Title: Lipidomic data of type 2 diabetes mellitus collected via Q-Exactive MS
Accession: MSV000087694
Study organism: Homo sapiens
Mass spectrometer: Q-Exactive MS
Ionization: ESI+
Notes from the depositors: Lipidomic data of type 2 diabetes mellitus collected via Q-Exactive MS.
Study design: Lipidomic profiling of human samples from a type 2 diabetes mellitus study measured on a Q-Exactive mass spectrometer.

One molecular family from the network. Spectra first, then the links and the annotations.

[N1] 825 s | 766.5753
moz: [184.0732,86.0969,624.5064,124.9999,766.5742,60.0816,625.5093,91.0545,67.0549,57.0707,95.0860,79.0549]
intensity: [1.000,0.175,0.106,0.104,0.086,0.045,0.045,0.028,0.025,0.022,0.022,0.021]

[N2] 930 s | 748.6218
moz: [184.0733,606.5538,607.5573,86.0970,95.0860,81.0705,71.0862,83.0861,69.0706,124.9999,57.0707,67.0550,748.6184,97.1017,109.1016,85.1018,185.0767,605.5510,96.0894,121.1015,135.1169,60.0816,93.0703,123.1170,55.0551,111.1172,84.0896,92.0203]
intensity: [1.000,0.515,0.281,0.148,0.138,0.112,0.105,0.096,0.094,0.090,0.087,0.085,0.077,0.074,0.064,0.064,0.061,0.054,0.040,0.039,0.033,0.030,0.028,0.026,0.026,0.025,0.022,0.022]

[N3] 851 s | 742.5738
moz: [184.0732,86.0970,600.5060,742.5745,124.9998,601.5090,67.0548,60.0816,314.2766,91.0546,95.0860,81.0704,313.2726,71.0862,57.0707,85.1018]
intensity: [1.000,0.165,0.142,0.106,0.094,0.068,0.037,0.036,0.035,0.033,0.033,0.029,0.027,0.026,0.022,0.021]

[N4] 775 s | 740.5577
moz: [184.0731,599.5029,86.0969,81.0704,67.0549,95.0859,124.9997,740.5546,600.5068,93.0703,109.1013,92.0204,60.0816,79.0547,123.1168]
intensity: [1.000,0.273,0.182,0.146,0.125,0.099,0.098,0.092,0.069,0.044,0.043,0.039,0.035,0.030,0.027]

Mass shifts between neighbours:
N1 - N3: 24.0015 (+C2)
N2 - N3: 6.0480 (+H6)
N3 - N4: 2.0161 (+H2)

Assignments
N1: Fragments: 184.0732 C5H15NO4P+, 124.9999 C2H6O4P+, 86.0969 C5H12N+. ether phosphatidylcholine; PC O-36:5; C44H80NO7P; [M+H]+.
N3: Peaks explained: 184.0732 C5H15NO4P+, 124.9998 C2H6O4P+, 86.0970 C5H12N+. ether phosphatidylcholine; PC O-34:3; C42H80NO7P; [M+H]+.
N2: Peaks explained: 184.0733 C5H15NO4P+, 86.0970 C5H12N+. Level 3: PC O-34:0 | C42H86NO7P | [M+H]+. Only the total of carbons and double bonds is known.
N4: Level 3: PC O-34:4 | C42H78NO7P | [M+H]+. Only the total of carbons and double bonds is known.
